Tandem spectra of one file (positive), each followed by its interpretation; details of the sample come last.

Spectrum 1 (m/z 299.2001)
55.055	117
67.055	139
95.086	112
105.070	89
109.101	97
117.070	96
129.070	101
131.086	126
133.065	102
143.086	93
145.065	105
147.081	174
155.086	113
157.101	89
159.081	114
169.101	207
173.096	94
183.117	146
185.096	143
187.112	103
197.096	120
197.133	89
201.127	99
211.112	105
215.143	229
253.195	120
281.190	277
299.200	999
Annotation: Ion formula C20H27O2+; adduct and structure open. (p = 1.00). It comes off at 307 s.
Peaks: 299.200 = C20H27O2+ (precursor) | 281.190 = C20H25O+ (loss of H2O) | 253.195 = C19H25+ (loss of CH2O2) | 215.143 = C15H19O+ (loss of C5H8O) | 211.112 = C15H15O+ (loss of C5H12O) | 201.127 = C14H17O+ (loss of C6H10O) | 197.133 = C15H17+ (loss of C5H10O2) | 197.096 = C14H13O+ (loss of C6H14O) | 187.112 = C13H15O+ (loss of C7H12O) | 185.096 = C13H13O+ (loss of C7H14O) | 183.117 = C14H15+ (loss of C6H12O2) | 173.096 = C12H13O+ (loss of C8H14O) | 169.101 = C13H13+ (loss of C7H14O2) | 159.081 = C11H11O+ (loss of C9H16O) | 157.101 = C12H13+ (loss of C8H14O2) | 155.086 = C12H11+ (loss of C8H16O2) | 147.081 = C10H11O+ (loss of C10H16O) | 145.065 = C10H9O+ (loss of C10H18O) | 143.086 = C11H11+ (loss of C9H16O2) | 133.065 = C9H9O+ (loss of C11H18O) | 131.086 = C10H11+ (loss of C10H16O2) | 129.070 = C10H9+ (loss of C10H18O2) | 117.070 = C9H9+ (loss of C11H18O2) | 109.101 = C8H13+ (loss of C12H14O2) | 105.070 = C8H9+ (loss of C12H18O2) | 95.086 = C7H11+ | 67.055 = C5H7+ | 55.055 = C4H7+

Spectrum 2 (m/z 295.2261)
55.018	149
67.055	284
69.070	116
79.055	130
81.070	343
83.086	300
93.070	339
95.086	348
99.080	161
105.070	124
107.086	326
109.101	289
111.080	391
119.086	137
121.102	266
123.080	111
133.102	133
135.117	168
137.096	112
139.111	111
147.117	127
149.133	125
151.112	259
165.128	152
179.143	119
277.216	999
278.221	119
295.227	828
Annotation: Ion formula C18H31O3+; adduct and structure open. (p = 1.00). It comes off at 264 s.
Peaks: 295.227 = C18H31O3+ (precursor) | 277.216 = C18H29O2+ (loss of H2O) | 179.143 = C12H19O+ (loss of C6H12O2) | 165.128 = C11H17O+ (loss of C7H14O2) | 151.112 = C10H15O+ (loss of C8H16O2) | 149.133 = C11H17+ (loss of C7H14O3) | 147.117 = C11H15+ (loss of C7H16O3) | 139.111 = C9H15O+ (loss of C9H16O2) | 137.096 = C9H13O+ (loss of C9H18O2) | 135.117 = C10H15+ (loss of C8H16O3) | 133.102 = C10H13+ (loss of C8H18O3) | 123.080 = C8H11O+ (loss of C10H20O2) | 121.102 = C9H13+ (loss of C9H18O3) | 119.086 = C9H11+ (loss of C9H20O3) | 111.080 = C7H11O+ (loss of C11H20O2) | 109.101 = C8H13+ (loss of C10H18O3) | 107.086 = C8H11+ (loss of C10H20O3) | 105.070 = C8H9+ (loss of C10H22O3) | 99.080 = C6H11O+ (loss of C12H20O2) | 95.086 = C7H11+ | 93.070 = C7H9+ | 83.086 = C6H11+ | 81.070 = C6H9+ | 79.055 = C6H7+ | 69.070 = C5H9+ | 67.055 = C5H7+ | 55.018 = C3H3O+

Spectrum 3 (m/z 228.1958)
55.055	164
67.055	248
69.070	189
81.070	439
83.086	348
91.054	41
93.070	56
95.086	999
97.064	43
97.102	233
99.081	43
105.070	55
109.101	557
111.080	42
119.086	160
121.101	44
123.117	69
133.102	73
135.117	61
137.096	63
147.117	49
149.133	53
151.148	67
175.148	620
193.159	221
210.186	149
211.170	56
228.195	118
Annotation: Ion formula C13H26NO2+; adduct and structure open. (p = 1.00). It comes off at 278 s.
Peaks: 228.195 = C13H26NO2+ (precursor) | 210.186 = C13H24NO+ (loss of H2O) | 193.159 = C13H21O+ (loss of H2O + NH3) | 175.148 = C13H19+ (loss of 2 H2O + NH3) | 151.148 = C11H19+ (loss of C2H7NO2) | 149.133 = C11H17+ (loss of C2H9NO2) | 147.117 = C11H15+ (loss of C2H11NO2) | 135.117 = C10H15+ (loss of C3H11NO2) | 133.102 = C10H13+ (loss of C3H13NO2) | 123.117 = C9H15+ (loss of C4H11NO2) | 121.101 = C9H13+ (loss of C4H13NO2) | 119.086 = C9H11+ (loss of C4H15NO2) | 111.080 = C7H11O+ (loss of C6H15NO) | 109.101 = C8H13+ (loss of C5H13NO2) | 105.070 = C8H9+ (loss of C5H17NO2) | 99.081 = C6H11O+ (loss of C7H15NO) | 97.102 = C7H13+ (loss of C6H13NO2) | 97.064 = C6H9O+ (loss of C7H17NO) | 95.086 = C7H11+ (loss of C6H15NO2) | 93.070 = C7H9+ (loss of C6H17NO2) | 91.054 = C7H7+ (loss of C6H19NO2) | 83.086 = C6H11+ (loss of C7H15NO2) | 81.070 = C6H9+ (loss of C7H17NO2) | 69.070 = C5H9+ (loss of C8H17NO2) | 67.055 = C5H7+ (loss of C8H19NO2) | 55.055 = C4H7+ (loss of C9H19NO2)

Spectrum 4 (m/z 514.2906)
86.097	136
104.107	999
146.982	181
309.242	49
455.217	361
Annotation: [M+Na]+ of LPC 16:2, C24H46NO7P. (p = 0.99). It comes off at 330 s.
Peaks: 455.217 = C21H37NaO7P+ (loss of C3H9N) | 309.242 = C19H33O3+ | 146.982 = C2H5NaO4P+ | 104.107 = C5H14NO+ | 86.097 = C5H12N+

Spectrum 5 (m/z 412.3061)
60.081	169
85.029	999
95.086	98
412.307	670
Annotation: Level 3: CAR 16:2;O | C23H41NO5 | [M+H]+. Only the carbons, unsaturation and extra oxygens of the chain are known. It comes off at 315 s.
Peaks: 412.307 = C23H42NO5+ (precursor) | 95.086 = C7H11+ | 85.029 = C4H5O2+ | 60.081 = C3H10N+

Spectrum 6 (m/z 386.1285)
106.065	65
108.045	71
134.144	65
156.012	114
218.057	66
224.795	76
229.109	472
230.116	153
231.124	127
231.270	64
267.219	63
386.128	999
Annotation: C18H20N5O3S+; most likely C18H19N5O3S as [M+H]+. No structure assigned. Class: Benzene and substituted derivatives. (p = 0.95). It comes off at 309 s.
Peaks: 386.128 = C18H20N5O3S+ (precursor) | 231.124 = C12H15N4O+ (loss of C6H5NO2S) | 230.116 = C12H14N4O+• | 229.109 = C12H13N4O+ (loss of C6H7NO2S) | 218.057 = C10H8N3O3+ (loss of C8H12N2S) | 156.012 = C6H6NO2S+ | 108.045 = C6H6NO+ | 106.065 = C7H8N+
Ranked candidates for C18H19N5O3S [M+H]+: Nc1ccc(S(=O)(=O)Nc2nc3ccccc3nc2N2CCOCC2)cc1 (11%) | something else (89%)

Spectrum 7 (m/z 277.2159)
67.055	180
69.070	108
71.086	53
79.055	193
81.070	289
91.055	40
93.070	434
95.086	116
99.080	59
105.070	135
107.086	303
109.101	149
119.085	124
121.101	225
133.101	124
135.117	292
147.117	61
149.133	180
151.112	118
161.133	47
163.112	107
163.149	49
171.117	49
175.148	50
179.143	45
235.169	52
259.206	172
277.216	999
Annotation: Ion formula C18H29O2+; adduct and structure open. (p = 1.00). It comes off at 264 s.
Peaks: 277.216 = C18H29O2+ (precursor) | 259.206 = C18H27O+ (loss of H2O) | 235.169 = C15H23O2+ (loss of C3H6) | 179.143 = C12H19O+ (loss of C6H10O) | 175.148 = C13H19+ (loss of C5H10O2) | 163.149 = C12H19+ (loss of C6H10O2) | 163.112 = C11H15O+ (loss of C7H14O) | 161.133 = C12H17+ (loss of C6H12O2) | 151.112 = C10H15O+ (loss of C8H14O) | 149.133 = C11H17+ (loss of C7H12O2) | 147.117 = C11H15+ (loss of C7H14O2) | 135.117 = C10H15+ (loss of C8H14O2) | 133.101 = C10H13+ (loss of C8H16O2) | 121.101 = C9H13+ (loss of C9H16O2) | 119.085 = C9H11+ (loss of C9H18O2) | 109.101 = C8H13+ (loss of C10H16O2) | 107.086 = C8H11+ (loss of C10H18O2) | 105.070 = C8H9+ (loss of C10H20O2) | 99.080 = C6H11O+ (loss of C12H18O) | 95.086 = C7H11+ (loss of C11H18O2) | 93.070 = C7H9+ (loss of C11H20O2) | 91.055 = C7H7+ (loss of C11H22O2) | 81.070 = C6H9+ (loss of C12H20O2) | 79.055 = C6H7+ (loss of C12H22O2) | 71.086 = C5H11+ | 69.070 = C5H9+ | 67.055 = C5H7+

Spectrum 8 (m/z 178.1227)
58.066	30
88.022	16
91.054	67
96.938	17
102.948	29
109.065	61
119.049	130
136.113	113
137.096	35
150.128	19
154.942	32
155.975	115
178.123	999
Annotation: Ion formula C11H16NO+; adduct and structure open. (p = 0.98). It comes off at 283 s.
Peaks: 178.123 = C11H16NO+ (precursor) | 150.128 = C10H16N+ (loss of CO) | 137.096 = C9H13O+ (loss of C2H3N) | 136.113 = C9H14N+ (loss of C2H2O) | 119.049 = C8H7O+ (loss of C3H9N) | 109.065 = C7H9O+ (loss of C4H7N) | 91.054 = C7H7+ (loss of C4H9NO) | 58.066 = C3H8N+ (loss of C8H8O)

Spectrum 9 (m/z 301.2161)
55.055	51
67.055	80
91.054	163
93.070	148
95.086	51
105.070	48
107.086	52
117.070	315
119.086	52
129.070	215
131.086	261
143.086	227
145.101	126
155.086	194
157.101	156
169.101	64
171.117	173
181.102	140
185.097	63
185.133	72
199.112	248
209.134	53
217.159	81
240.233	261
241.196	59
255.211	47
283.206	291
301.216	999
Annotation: Ion formula C20H29O2+; adduct and structure open. (p = 1.00). It comes off at 304 s.
Peaks: 301.216 = C20H29O2+ (precursor) | 283.206 = C20H27O+ (loss of H2O) | 255.211 = C19H27+ (loss of CH2O2) | 217.159 = C15H21O+ (loss of C5H8O) | 199.112 = C14H15O+ (loss of C6H14O) | 185.133 = C14H17+ (loss of C6H12O2) | 185.097 = C13H13O+ (loss of C7H16O) | 171.117 = C13H15+ (loss of C7H14O2) | 169.101 = C13H13+ (loss of C7H16O2) | 157.101 = C12H13+ (loss of C8H16O2) | 155.086 = C12H11+ (loss of C8H18O2) | 145.101 = C11H13+ (loss of C9H16O2) | 143.086 = C11H11+ (loss of C9H18O2) | 131.086 = C10H11+ (loss of C10H18O2) | 129.070 = C10H9+ (loss of C10H20O2) | 119.086 = C9H11+ (loss of C11H18O2) | 117.070 = C9H9+ (loss of C11H20O2) | 107.086 = C8H11+ (loss of C12H18O2) | 105.070 = C8H9+ (loss of C12H20O2) | 95.086 = C7H11+ | 93.070 = C7H9+ | 91.054 = C7H7+ | 67.055 = C5H7+ | 55.055 = C4H7+

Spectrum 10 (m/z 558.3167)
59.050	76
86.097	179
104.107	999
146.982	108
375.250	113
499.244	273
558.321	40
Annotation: C26H50NNaO8P+; most likely C26H50NO8P as [M+Na]+. No structure assigned. Class: Glycerophospholipids. (p = 0.98). It comes off at 299 s.
Peaks: 558.321 = C26H50NNaO8P+ (precursor) | 499.244 = C23H41NaO8P+ (loss of C3H9N) | 375.250 = C21H36NaO4+ (loss of C5H14NO4P) | 146.982 = C2H5NaO4P+ | 104.107 = C5H14NO+ | 86.097 = C5H12N+ | 59.050 = C3H7O+

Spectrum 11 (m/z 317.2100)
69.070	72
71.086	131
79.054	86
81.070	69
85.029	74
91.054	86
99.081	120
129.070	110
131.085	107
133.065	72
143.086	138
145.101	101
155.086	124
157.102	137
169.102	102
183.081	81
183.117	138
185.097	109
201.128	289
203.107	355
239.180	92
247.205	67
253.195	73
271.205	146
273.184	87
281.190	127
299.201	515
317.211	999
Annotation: Ion formula C20H29O3+; adduct and structure open. (p = 0.92). It comes off at 268 s.
Peaks: 317.211 = C20H29O3+ (precursor) | 299.201 = C20H27O2+ (loss of H2O) | 281.190 = C20H25O+ (loss of 2 H2O) | 273.184 = C18H25O2+ (loss of C2H4O) | 253.195 = C19H25+ (loss of CH2O2 + H2O) | 247.205 = C17H27O+ (loss of C3H2O2) | 239.180 = C18H23+ (loss of C2H6O3) | 203.107 = C13H15O2+ (loss of C7H14O) | 201.128 = C14H17O+ (loss of C6H12O2) | 185.097 = C13H13O+ (loss of C7H16O2) | 183.117 = C14H15+ (loss of C6H14O3) | 169.102 = C13H13+ (loss of C7H16O3) | 157.102 = C12H13+ (loss of C8H16O3) | 155.086 = C12H11+ (loss of C8H18O3) | 145.101 = C11H13+ (loss of C9H16O3) | 143.086 = C11H11+ (loss of C9H18O3) | 133.065 = C9H9O+ (loss of C11H20O2) | 131.085 = C10H11+ (loss of C10H18O3) | 129.070 = C10H9+ (loss of C10H20O3) | 99.081 = C6H11O+ | 91.054 = C7H7+ | 85.029 = C4H5O2+ | 81.070 = C6H9+ | 79.054 = C6H7+ | 71.086 = C5H11+ | 69.070 = C5H9+

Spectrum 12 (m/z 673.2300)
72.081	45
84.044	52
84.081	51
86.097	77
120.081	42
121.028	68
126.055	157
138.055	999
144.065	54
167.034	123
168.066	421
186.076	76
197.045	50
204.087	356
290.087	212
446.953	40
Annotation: Ion formula C25H41N2O19+; adduct and structure open. Class: Organooxygen compounds. (p = 1.00). It comes off at 305 s.
Peaks: 290.087 = C11H16NO8+ | 204.087 = C8H14NO5+ | 197.045 = C9H9O5+ | 186.076 = C8H12NO4+ | 168.066 = C8H10NO3+ | 167.034 = C8H7O4+ | 144.065 = C6H10NO3+ | 138.055 = C7H8NO2+ | 126.055 = C6H8NO2+ | 121.028 = C7H5O2+ | 120.081 = C8H10N+ | 86.097 = C5H12N+ | 84.081 = C5H10N+ | 84.044 = C4H6NO+ | 72.081 = C4H10N+
Ranked candidates for C25H42N2O20 [M+H-H2O]+: beta-Neup5Gc-(2->6)-Galp-(1->4)-GlcpNAc, CC(=O)NC1C(O)OC(CO)C(OC2OC(COC3(C(=O)O)CC(O)C(NC(=O)CO)C(C(O)C(O)CO)O3)C(O)C(O)C2O)C1O (9%) | alpha-Neup5Gc-(2->3)-Galp-(1->4)-GlcNAcp, CC(=O)NC1C(O)OC(CO)C(OC2OC(CO)C(O)C(OC3(C(=O)O)CC(O)C(NC(=O)CO)C(C(O)C(O)CO)O3)C2O)C1O (4%) | something else (87%)

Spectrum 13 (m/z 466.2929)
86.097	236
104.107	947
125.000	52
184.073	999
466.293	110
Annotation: LPC 14:1, C22H44NO7P, [M+H]+; lysophosphatidylcholine by its class-specific fragments. It comes off at 318 s.
Peaks: 466.293 = C22H45NO7P+ (precursor) | 184.073 = C5H15NO4P+ | 125.000 = C2H6O4P+ | 104.107 = C5H14NO+ | 86.097 = C5H12N+

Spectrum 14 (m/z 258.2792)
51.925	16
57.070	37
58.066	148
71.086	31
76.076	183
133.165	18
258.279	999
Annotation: Ion formula C16H36NO+; adduct and structure open. (p = 1.00). It comes off at 319 s.
Peaks: 258.279 = C16H36NO+ (precursor) | 76.076 = C3H10NO+ (loss of C13H26) | 71.086 = C5H11+ (loss of C11H25NO) | 58.066 = C3H8N+ | 57.070 = C4H9+

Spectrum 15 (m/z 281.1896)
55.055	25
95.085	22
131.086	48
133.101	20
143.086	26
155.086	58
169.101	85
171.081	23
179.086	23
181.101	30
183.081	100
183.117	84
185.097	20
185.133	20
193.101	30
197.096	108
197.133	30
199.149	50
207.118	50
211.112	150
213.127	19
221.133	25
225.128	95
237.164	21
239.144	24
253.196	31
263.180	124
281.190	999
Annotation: Ion formula C20H25O+; adduct and structure open. (p = 0.97). It comes off at 307 s.
Peaks: 281.190 = C20H25O+ (precursor) | 263.180 = C20H23+ (loss of H2O) | 253.196 = C19H25+ (loss of CO) | 239.144 = C17H19O+ (loss of C3H6) | 237.164 = C18H21+ (loss of C2H4O) | 225.128 = C16H17O+ (loss of C4H8) | 221.133 = C17H17+ (loss of C3H8O) | 213.127 = C15H17O+ (loss of C5H8) | 211.112 = C15H15O+ (loss of C5H10) | 207.118 = C16H15+ (loss of C4H10O) | 199.149 = C15H19+ (loss of C5H6O) | 197.133 = C15H17+ (loss of C5H8O) | 197.096 = C14H13O+ (loss of C6H12) | 193.101 = C15H13+ (loss of C5H12O) | 185.133 = C14H17+ (loss of C6H8O) | 185.097 = C13H13O+ (loss of C7H12) | 183.117 = C14H15+ (loss of C6H10O) | 183.081 = C13H11O+ (loss of C7H14) | 181.101 = C14H13+ (loss of C6H12O) | 179.086 = C14H11+ (loss of C6H14O) | 171.081 = C12H11O+ (loss of C8H14) | 169.101 = C13H13+ (loss of C7H12O) | 155.086 = C12H11+ (loss of C8H14O) | 143.086 = C11H11+ (loss of C9H14O) | 133.101 = C10H13+ (loss of C10H12O) | 131.086 = C10H11+ (loss of C10H14O) | 95.085 = C7H11+ (loss of C13H14O) | 55.055 = C4H7+

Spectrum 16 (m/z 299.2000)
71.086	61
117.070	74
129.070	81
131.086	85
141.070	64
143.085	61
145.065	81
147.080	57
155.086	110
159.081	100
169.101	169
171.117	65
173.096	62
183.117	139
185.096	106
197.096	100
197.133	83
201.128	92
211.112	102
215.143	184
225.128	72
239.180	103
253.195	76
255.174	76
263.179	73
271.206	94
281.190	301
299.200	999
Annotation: Ion formula C20H27O2+; adduct and structure open. (p = 1.00). It comes off at 270 s.
Peaks: 299.200 = C20H27O2+ (precursor) | 281.190 = C20H25O+ (loss of H2O) | 271.206 = C19H27O+ (loss of CO) | 263.179 = C20H23+ (loss of 2 H2O) | 255.174 = C18H23O+ (loss of C2H4O) | 253.195 = C19H25+ (loss of CH2O2) | 239.180 = C18H23+ (loss of C2H4O2) | 225.128 = C16H17O+ (loss of C4H10O) | 215.143 = C15H19O+ (loss of C5H8O) | 211.112 = C15H15O+ (loss of C5H12O) | 201.128 = C14H17O+ (loss of C6H10O) | 197.133 = C15H17+ (loss of C5H10O2) | 197.096 = C14H13O+ (loss of C6H14O) | 185.096 = C13H13O+ (loss of C7H14O) | 183.117 = C14H15+ (loss of C6H12O2) | 173.096 = C12H13O+ (loss of C8H14O) | 171.117 = C13H15+ (loss of C7H12O2) | 169.101 = C13H13+ (loss of C7H14O2) | 159.081 = C11H11O+ (loss of C9H16O) | 155.086 = C12H11+ (loss of C8H16O2) | 147.080 = C10H11O+ (loss of C10H16O) | 145.065 = C10H9O+ (loss of C10H18O) | 143.085 = C11H11+ (loss of C9H16O2) | 141.070 = C11H9+ (loss of C9H18O2) | 131.086 = C10H11+ (loss of C10H16O2) | 129.070 = C10H9+ (loss of C10H18O2) | 117.070 = C9H9+ (loss of C11H18O2) | 71.086 = C5H11+

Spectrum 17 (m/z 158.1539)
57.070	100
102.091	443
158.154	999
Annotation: C9H20NO+; most likely C9H19NO as [M+H]+. No structure assigned. (p = 0.98). It comes off at 276 s.
Peaks: 158.154 = C9H20NO+ (precursor) | 102.091 = C5H12NO+ (loss of C4H8) | 57.070 = C4H9+ (loss of C5H11NO)

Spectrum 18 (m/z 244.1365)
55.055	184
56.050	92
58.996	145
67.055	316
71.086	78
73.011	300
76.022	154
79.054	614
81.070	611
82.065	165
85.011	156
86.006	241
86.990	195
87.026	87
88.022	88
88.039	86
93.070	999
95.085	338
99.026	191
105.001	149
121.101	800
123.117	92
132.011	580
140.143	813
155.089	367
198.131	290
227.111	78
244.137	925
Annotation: Ion formula C12H22NO2S+; adduct and structure open. Class: Carboxylic acids and derivatives. (p = 0.98). It comes off at 247 s.
Peaks: 244.137 = C12H22NO2S+ (precursor) | 227.111 = C12H19O2S+ (loss of NH3) | 198.131 = C11H20NS+ (loss of CH2O2) | 155.089 = C9H15S+ (loss of C3H7NO2) | 140.143 = C9H18N+ (loss of C3H4O2S) | 132.011 = C4H6NO2S+ (loss of C8H16) | 123.117 = C9H15+ (loss of C3H7NO2S) | 121.101 = C9H13+ (loss of C3H9NO2S) | 105.001 = C3H5O2S+ (loss of C9H17N) | 99.026 = C5H7S+ (loss of C7H15NO2) | 95.085 = C7H11+ (loss of C5H11NO2S) | 93.070 = C7H9+ (loss of C5H13NO2S) | 88.039 = C3H6NO2+ (loss of C9H16S) | 88.022 = C3H6NS+ (loss of C9H16O2) | 87.026 = C4H7S+ (loss of C8H15NO2) | 86.990 = C3H3OS+ (loss of C9H19NO) | 86.006 = C3H4NS+ (loss of C9H18O2) | 85.011 = C4H5S+ (loss of C8H17NO2) | 82.065 = C5H8N+ (loss of C7H14O2S) | 81.070 = C6H9+ (loss of C6H13NO2S) | 79.054 = C6H7+ (loss of C6H15NO2S) | 76.022 = C2H6NS+ (loss of C10H16O2) | 73.011 = C3H5S+ (loss of C9H17NO2) | 71.086 = C5H11+ (loss of C7H11NO2S) | 67.055 = C5H7+ (loss of C7H15NO2S) | 58.996 = C2H3S+ (loss of C10H19NO2) | 56.050 = C3H6N+ (loss of C9H16O2S) | 55.055 = C4H7+ (loss of C8H15NO2S)

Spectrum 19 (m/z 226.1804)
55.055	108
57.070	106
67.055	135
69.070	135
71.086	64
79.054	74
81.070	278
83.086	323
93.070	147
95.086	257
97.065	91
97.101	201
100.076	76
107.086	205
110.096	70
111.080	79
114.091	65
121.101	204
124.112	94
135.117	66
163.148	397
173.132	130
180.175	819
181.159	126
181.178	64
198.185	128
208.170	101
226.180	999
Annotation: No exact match. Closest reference: FA 13:1;O2 ([M+H-H2O]+ 227.1642), shifted by -0.9840 (+HN -O). Ion formula C13H24NO2+. Suggests O replaced by NH (such as acid to amide). The scaffold is a hypothesis. It comes off at 258 s.
Peaks: 226.180 = C13H24NO2+ (precursor) | 181.159 = C12H21O+ (loss of CH3NO) | 180.175 = C12H22N+ (loss of CH2O2) | 163.148 = C12H19+ (loss of CH5NO2) | 135.117 = C10H15+ (loss of C3H9NO2) | 124.112 = C8H14N+ (loss of C5H10O2) | 121.101 = C9H13+ (loss of C4H11NO2) | 114.091 = C6H12NO+ (loss of C7H12O) | 111.080 = C7H11O+ (loss of C6H13NO) | 110.096 = C7H12N+ (loss of C6H12O2) | 107.086 = C8H11+ (loss of C5H13NO2) | 100.076 = C5H10NO+ (loss of C8H14O) | 97.101 = C7H13+ (loss of C6H11NO2) | 97.065 = C6H9O+ (loss of C7H15NO) | 95.086 = C7H11+ (loss of C6H13NO2) | 93.070 = C7H9+ (loss of C6H15NO2) | 83.086 = C6H11+ (loss of C7H13NO2) | 81.070 = C6H9+ (loss of C7H15NO2) | 79.054 = C6H7+ (loss of C7H17NO2) | 71.086 = C5H11+ (loss of C8H13NO2) | 69.070 = C5H9+ (loss of C8H15NO2) | 67.055 = C5H7+ (loss of C8H17NO2) | 57.070 = C4H9+ (loss of C9H15NO2) | 55.055 = C4H7+ (loss of C9H17NO2)

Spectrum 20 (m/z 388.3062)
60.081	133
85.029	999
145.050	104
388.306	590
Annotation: Fragments are those of a acylcarnitine. Mass fits CAR 14:0;O, C21H41NO5, as [M+H]+. Only the carbons, unsaturation and extra oxygens of the chain are known. It comes off at 319 s.
Peaks: 388.306 = C21H42NO5+ (precursor) | 145.050 = C6H9O4+ | 85.029 = C4H5O2+ | 60.081 = C3H10N+

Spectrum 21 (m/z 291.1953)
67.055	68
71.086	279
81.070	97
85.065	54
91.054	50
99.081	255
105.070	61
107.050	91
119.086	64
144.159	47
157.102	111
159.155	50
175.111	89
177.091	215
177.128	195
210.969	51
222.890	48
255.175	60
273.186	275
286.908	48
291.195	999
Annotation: Ion formula probably C18H27O3+. (p = 0.79). It comes off at 255 s.
Peaks: 291.195 = C18H27O3+ (precursor) | 273.186 = C18H25O2+ (loss of H2O) | 255.175 = C18H23O+ (loss of 2 H2O) | 177.128 = C12H17O+ (loss of C6H10O2) | 177.091 = C11H13O2+ (loss of C7H14O) | 175.111 = C12H15O+ (loss of C6H12O2) | 157.102 = C12H13+ (loss of C6H14O3) | 119.086 = C9H11+ (loss of C9H16O3) | 107.050 = C7H7O+ (loss of C11H20O2) | 105.070 = C8H9+ (loss of C10H18O3) | 99.081 = C6H11O+ (loss of C12H16O2) | 91.054 = C7H7+ | 85.065 = C5H9O+ | 81.070 = C6H9+ | 71.086 = C5H11+ | 67.055 = C5H7+

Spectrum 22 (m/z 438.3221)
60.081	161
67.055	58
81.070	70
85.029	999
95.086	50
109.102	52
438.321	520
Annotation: [M+H]+ of CAR 18:3;O, C25H43NO5 (rule-based lipid annotation). The places of the oxygens and of any double bond are not determined. It comes off at 329 s.
Peaks: 438.321 = C25H44NO5+ (precursor) | 109.102 = C8H13+ | 95.086 = C7H11+ | 85.029 = C4H5O2+ | 81.070 = C6H9+ | 67.055 = C5H7+ | 60.081 = C3H10N+

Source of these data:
Sample origin: Mus musculus
MS platform: Q Exactive
Preparation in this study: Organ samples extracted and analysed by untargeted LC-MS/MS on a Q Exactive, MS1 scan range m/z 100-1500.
Run details: sex: female
Title: ABX 3D Mouse Plates 22-28
